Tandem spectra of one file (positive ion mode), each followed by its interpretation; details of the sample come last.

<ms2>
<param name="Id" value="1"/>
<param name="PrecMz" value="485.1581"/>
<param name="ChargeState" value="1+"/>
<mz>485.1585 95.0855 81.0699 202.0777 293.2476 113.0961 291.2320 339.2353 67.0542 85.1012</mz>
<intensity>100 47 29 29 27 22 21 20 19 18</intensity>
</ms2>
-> Ion C24H30KO8+; neutral C24H30O8, RDBE 10; structure open. Elutes at 8.4 min.
Assigned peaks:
m/z 67.0542 C5H7+
m/z 81.0699 C6H9+
m/z 85.1012 C6H13+
m/z 95.0855 C7H11+
m/z 113.0961 C7H13O+
m/z 485.1585 C24H30KO8+ (precursor)

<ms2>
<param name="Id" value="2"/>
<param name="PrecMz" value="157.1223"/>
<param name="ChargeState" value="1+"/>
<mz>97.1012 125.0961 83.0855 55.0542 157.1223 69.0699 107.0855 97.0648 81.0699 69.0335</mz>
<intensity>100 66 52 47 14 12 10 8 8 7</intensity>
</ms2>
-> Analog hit: Azelaic acid | O=C(O)CCCCCCCC(=O)O | [M+H]+ | delta -31.9898 | -O2. Likely C9H16O2, observed as [M+H]+. Reads as two oxygens fewer. Treat the relationship as a lead only. Elutes at 8.7 min.
Assigned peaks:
m/z 55.0542 C4H7+
m/z 69.0335 C4H5O+ (loss of C5H12O)
m/z 69.0699 C5H9+ (loss of C4H8O2)
m/z 81.0699 C6H9+ (loss of C3H8O2)
m/z 83.0855 C6H11+ (loss of C3H6O2)
m/z 97.1012 C7H13+ (loss of C2H4O2)
m/z 107.0855 C8H11+ (loss of CH6O2)
m/z 125.0961 C8H13O+ (loss of CH4O)
m/z 157.1223 C9H17O2+ (precursor)

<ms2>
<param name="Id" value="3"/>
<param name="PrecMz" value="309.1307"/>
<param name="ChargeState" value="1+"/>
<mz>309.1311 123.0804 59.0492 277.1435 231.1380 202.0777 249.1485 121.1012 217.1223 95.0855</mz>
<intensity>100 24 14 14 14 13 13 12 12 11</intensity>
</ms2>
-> Ion formula C14H22NaO6+; adduct and structure open. Another ion of the same compound would help confirm this. Elutes at 8.2 min.
Assigned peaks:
m/z 59.0492 C3H7O+
m/z 95.0855 C7H11+
m/z 217.1223 C14H17O2+ (loss of H5NaO4)
m/z 309.1311 C14H22NaO6+ (precursor)

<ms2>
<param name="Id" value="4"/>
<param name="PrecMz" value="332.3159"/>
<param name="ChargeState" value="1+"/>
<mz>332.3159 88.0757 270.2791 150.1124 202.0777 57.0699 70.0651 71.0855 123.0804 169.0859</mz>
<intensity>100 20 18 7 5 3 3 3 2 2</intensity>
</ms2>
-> Ion formula C19H42NO3+; adduct and structure open. Elutes at 8.3 min.
Assigned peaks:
m/z 57.0699 C4H9+
m/z 70.0651 C4H8N+
m/z 71.0855 C5H11+
m/z 88.0757 C4H10NO+
m/z 150.1124 C6H16NO3+
m/z 270.2791 C17H36NO+ (loss of C2H6O2)
m/z 332.3159 C19H42NO3+ (precursor)

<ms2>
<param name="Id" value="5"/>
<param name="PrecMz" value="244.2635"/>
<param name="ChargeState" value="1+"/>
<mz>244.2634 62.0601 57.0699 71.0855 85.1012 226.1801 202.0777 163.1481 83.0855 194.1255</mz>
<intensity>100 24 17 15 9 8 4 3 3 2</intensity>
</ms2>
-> C15H34NO+; most likely C15H33NO as [M+H]+. No structure assigned. Elutes at 8.1 min.
Assigned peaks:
m/z 57.0699 C4H9+
m/z 62.0601 C2H8NO+
m/z 71.0855 C5H11+
m/z 83.0855 C6H11+
m/z 85.1012 C6H13+
m/z 244.2634 C15H34NO+ (precursor)
Possible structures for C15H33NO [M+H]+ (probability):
2-(tridecan-2-ylamino)ethanol, CCCCCCCCCCCC(C)NCCO: 0.15
something else: 0.85

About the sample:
Source given for the study: environmental samples
Preparation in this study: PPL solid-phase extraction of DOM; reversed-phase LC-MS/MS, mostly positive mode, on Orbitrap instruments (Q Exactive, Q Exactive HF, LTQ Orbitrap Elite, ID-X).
Material: algae extract 15% in marine DOM
Method: laboratory 19
Extract: PPL solid-phase extraction
Title: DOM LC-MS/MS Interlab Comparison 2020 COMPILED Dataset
